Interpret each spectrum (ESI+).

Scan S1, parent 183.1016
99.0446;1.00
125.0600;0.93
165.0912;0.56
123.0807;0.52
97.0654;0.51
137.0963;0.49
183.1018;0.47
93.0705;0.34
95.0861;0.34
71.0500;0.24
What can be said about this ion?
The ion is C10H15O3+. RT 63 s.
Fragment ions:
  183.1018: C10H15O3+ (precursor)
  165.0912: C10H13O2+
  137.0963: C9H13O+
  125.0600: C7H9O2+
  123.0807: C8H11O+
  99.0446: C5H7O2+
  97.0654: C6H9O+
  95.0861: C7H11+
  93.0705: C7H9+
  71.0500: C4H7O+

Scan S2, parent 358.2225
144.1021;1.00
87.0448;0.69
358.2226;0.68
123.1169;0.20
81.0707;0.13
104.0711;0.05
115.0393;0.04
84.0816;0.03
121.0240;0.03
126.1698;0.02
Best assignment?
The ion is C18H32NO6+. RT 81 s.
Fragment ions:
  358.2226: C18H32NO6+ (precursor)
  144.1021: C7H14NO2+
  123.1169: C9H15+
  104.0711: C4H10NO2+
  87.0448: C4H7O2+
  81.0707: C6H9+

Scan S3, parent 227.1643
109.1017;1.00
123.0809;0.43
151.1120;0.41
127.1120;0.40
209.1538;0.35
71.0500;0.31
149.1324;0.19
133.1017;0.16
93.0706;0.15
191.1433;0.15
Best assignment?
Likely formula C13H22O3 ([M+H]+, ion C13H23O3+). RT 107 s.
Possible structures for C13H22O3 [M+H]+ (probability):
  6,6-dimethyl-2,5,10-undecanetrione, CC(=O)CCCC(C)(C)C(=O)CCC(C)=O, p=19%
  other, p=81%
Fragment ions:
  209.1538: C13H21O2+
  191.1433: C13H19O+
  151.1120: C10H15O+
  149.1324: C11H17+
  127.1120: C8H15O+
  123.0809: C8H11O+
  109.1017: C8H13+
  93.0706: C7H9+
  71.0500: C4H7O+

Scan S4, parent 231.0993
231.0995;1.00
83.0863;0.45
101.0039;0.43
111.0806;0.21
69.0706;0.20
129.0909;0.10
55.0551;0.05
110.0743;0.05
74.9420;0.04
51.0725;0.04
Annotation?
The ion is C12H16NaO3+. Another ion of the same compound would help confirm this. RT 110 s.
Fragment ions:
  231.0995: C12H16NaO3+ (precursor)
  129.0909: C7H13O2+
  111.0806: C7H11O+
  83.0863: C6H11+
  69.0706: C5H9+
  55.0551: C4H7+

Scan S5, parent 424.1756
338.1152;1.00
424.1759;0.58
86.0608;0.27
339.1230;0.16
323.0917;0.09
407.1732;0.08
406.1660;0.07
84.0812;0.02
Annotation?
Best ion formula, uncertain: C24H26NO6+. RT 150 s.
Fragment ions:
  424.1759: C24H26NO6+ (precursor)
  406.1660: C24H24NO5+
  339.1230: C20H19O5+
  338.1152: C20H18O5+•
  323.0917: C19H15O5+
  86.0608: C4H8NO+

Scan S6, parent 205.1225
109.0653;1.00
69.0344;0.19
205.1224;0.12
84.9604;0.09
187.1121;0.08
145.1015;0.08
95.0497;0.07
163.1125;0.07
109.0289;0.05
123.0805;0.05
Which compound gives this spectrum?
The ion is C13H17O2+. RT 154 s.
Fragment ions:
  205.1224: C13H17O2+ (precursor)
  187.1121: C13H15O+
  163.1125: C11H15O+
  145.1015: C11H13+
  123.0805: C8H11O+
  109.0653: C7H9O+
  109.0289: C6H5O2+
  95.0497: C6H7O+
  69.0344: C4H5O+

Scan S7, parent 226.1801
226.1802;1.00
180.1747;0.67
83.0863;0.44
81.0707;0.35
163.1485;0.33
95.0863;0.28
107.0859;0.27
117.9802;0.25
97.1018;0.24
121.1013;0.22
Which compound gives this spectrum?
The ion is C13H24NO2+. RT 165 s.
Fragment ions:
  226.1802: C13H24NO2+ (precursor)
  180.1747: C12H22N+
  163.1485: C12H19+
  107.0859: C8H11+
  97.1018: C7H13+
  95.0863: C7H11+
  83.0863: C6H11+
  81.0707: C6H9+

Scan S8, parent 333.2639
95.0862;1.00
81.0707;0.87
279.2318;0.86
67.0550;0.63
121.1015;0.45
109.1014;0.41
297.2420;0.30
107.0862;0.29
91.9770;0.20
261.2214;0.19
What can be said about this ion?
Likely formula C18H36O5 ([M+H]+, ion C18H37O5+). Class: Fatty Acyls. RT 168 s.
Possible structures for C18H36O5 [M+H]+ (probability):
  CCCCCC(O)C(O)CC(O)CCCCCCCCC(=O)O (in silico), p=5%
  9,10,13-trihydroxystearic acid, CCCCCC(O)CCC(O)C(O)CCCCCCCC(=O)O, p=4%
  9,12,13-trihydroxyoctadecanoic acid, CCCCCC(O)C(O)CCC(O)CCCCCCCC(=O)O (in silico), p=3%
  other, p=88%
Fragment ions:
  109.1014: C8H13+
  107.0862: C8H11+
  95.0862: C7H11+
  81.0707: C6H9+
  67.0550: C5H7+

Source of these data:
Source: Ficus racemosa
MS platform: Q Exactive
Sample: material: leaves; extract: ethyl acetate (100%); method: Q Exactive, reverse phase C18, ESI positive
Dataset: sdiv ecometabolomics toydataset
MassIVE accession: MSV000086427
